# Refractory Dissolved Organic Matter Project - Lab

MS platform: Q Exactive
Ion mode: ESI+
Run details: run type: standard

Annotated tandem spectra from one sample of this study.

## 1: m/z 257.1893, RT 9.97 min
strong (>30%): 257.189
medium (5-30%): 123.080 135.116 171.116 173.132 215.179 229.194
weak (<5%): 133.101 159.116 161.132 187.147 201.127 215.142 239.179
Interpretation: The ion is C18H25O+. Estimated probability 1.00.
Peak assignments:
- m/z 123.080 C8H11O+
- m/z 133.101 C10H13+
- m/z 135.116 C10H15+
- m/z 159.116 C12H15+ (loss of C6H10O)
- m/z 161.132 C12H17+ (loss of C6H8O)
- m/z 171.116 C13H15+ (loss of C5H10O)
- m/z 173.132 C13H17+ (loss of C5H8O)
- m/z 187.147 C14H19+ (loss of C4H6O)
- m/z 201.127 C14H17O+ (loss of C4H8)
- m/z 215.142 C15H19O+ (loss of C3H6)
- m/z 215.179 C16H23+ (loss of C2H2O)
- m/z 229.194 C17H25+ (loss of CO)
- m/z 239.179 C18H23+ (loss of H2O)
- m/z 257.189 C18H25O+ precursor

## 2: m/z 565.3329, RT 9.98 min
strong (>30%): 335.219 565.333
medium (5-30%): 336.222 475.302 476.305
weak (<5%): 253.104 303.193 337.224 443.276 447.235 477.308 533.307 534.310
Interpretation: Ion C29H50NaO9+, likely [M+Na]+ of C29H50O9; structure open. Estimated probability 0.98.
Peak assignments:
- m/z 253.104 C11H18NaO5+
- m/z 303.193 C17H28NaO3+
- m/z 335.219 C18H32NaO4+
- m/z 475.302 C26H44NaO6+ (loss of C3H6O3)
- m/z 533.307 C28H46NaO8+ (loss of CH4O)
- m/z 565.333 C29H50NaO9+ precursor

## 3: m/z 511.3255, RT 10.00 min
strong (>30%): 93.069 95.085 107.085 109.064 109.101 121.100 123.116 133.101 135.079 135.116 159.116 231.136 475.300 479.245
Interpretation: The ion is C28H47O8+. Estimated probability 0.98.
Possible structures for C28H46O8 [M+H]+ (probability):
- 20% Pladienolide F, CCC(O)C(C)C1OC1CC(C)(O)C=CC=C(C)C1OC(=O)CC(O)CCC(C)(O)C(O)C=CC1C
- 9% Pladienolide G, CCC(O)C(C)(O)C1OC1CC(C)C=CC=C(C)C1OC(=O)CC(O)CCC(C)(O)C(O)C=CC1C
- 71% other
Peak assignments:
- m/z 93.069 C7H9+
- m/z 95.085 C7H11+
- m/z 107.085 C8H11+
- m/z 109.064 C7H9O+
- m/z 109.101 C8H13+
- m/z 121.100 C9H13+
- m/z 123.116 C9H15+
- m/z 133.101 C10H13+
- m/z 135.079 C9H11O+
- m/z 135.116 C10H15+
- m/z 159.116 C12H15+
- m/z 231.136 C15H19O2+

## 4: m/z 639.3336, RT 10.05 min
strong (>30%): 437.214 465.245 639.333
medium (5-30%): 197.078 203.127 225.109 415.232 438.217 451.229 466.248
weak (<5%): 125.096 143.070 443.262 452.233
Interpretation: Ion C31H52NaO12+, likely [M+Na]+ of C31H52O12; structure open. Estimated probability 0.99.
Peak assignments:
- m/z 197.078 C8H14NaO4+
- m/z 203.127 C10H19O4+
- m/z 225.109 C10H18NaO4+
- m/z 415.232 C21H35O8+
- m/z 639.333 C31H52NaO12+ precursor

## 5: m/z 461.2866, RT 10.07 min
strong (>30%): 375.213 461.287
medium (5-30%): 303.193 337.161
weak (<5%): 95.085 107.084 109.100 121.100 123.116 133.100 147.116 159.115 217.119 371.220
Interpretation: Ion C25H42NaO6+, likely [M+Na]+ of C25H42O6; structure open. Estimated probability 0.95.
Possible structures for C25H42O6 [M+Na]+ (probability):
- 11% Herboxidiene, COC(C(C)O)C(C)C1OC1(C)CC(C)C=CC=C(C)C1OC(CC(=O)O)CCC1C
- 89% other
Peak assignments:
- m/z 95.085 C7H11+
- m/z 107.084 C8H11+
- m/z 109.100 C8H13+
- m/z 121.100 C9H13+
- m/z 123.116 C9H15+
- m/z 133.100 C10H13+
- m/z 147.116 C11H15+
- m/z 217.119 C12H18NaO2+
- m/z 303.193 C17H28NaO3+
- m/z 337.161 C16H26NaO6+
- m/z 375.213 C20H32NaO5+ (loss of C5H10O)
- m/z 461.287 C25H42NaO6+ precursor

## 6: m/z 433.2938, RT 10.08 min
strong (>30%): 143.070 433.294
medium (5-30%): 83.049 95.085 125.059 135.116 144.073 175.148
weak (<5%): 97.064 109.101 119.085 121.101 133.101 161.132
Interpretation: The ion is C26H41O5+. Estimated probability 1.00.
Peak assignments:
- m/z 83.049 C5H7O+
- m/z 95.085 C7H11+
- m/z 109.101 C8H13+
- m/z 121.101 C9H13+
- m/z 125.059 C7H9O2+
- m/z 133.101 C10H13+
- m/z 135.116 C10H15+
- m/z 143.070 C7H11O3+
- m/z 175.148 C13H19+
- m/z 433.294 C26H41O5+ precursor

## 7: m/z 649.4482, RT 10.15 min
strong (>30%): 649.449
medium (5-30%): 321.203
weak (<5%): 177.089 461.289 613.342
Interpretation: Ion C32H66NaO11+, likely [M+Na]+ of C32H66O11; structure open. Likely class: Organooxygen compounds. This ion alone may not settle the call. Estimated probability 0.92.

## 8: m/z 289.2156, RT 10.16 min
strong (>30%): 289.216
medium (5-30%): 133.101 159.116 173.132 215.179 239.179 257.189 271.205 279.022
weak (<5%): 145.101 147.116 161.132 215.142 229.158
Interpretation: The ion is C19H29O2+. Estimated probability 1.00.
Peak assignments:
- m/z 133.101 C10H13+
- m/z 145.101 C11H13+
- m/z 147.116 C11H15+
- m/z 159.116 C12H15+
- m/z 161.132 C12H17+
- m/z 173.132 C13H17+
- m/z 215.142 C15H19O+ (loss of C4H10O)
- m/z 215.179 C16H23+ (loss of C3H6O2)
- m/z 229.158 C16H21O+ (loss of C3H8O)
- m/z 239.179 C18H23+ (loss of CH6O2)
- m/z 257.189 C18H25O+ (loss of CH4O)
- m/z 271.205 C19H27O+ (loss of H2O)
- m/z 289.216 C19H29O2+ precursor
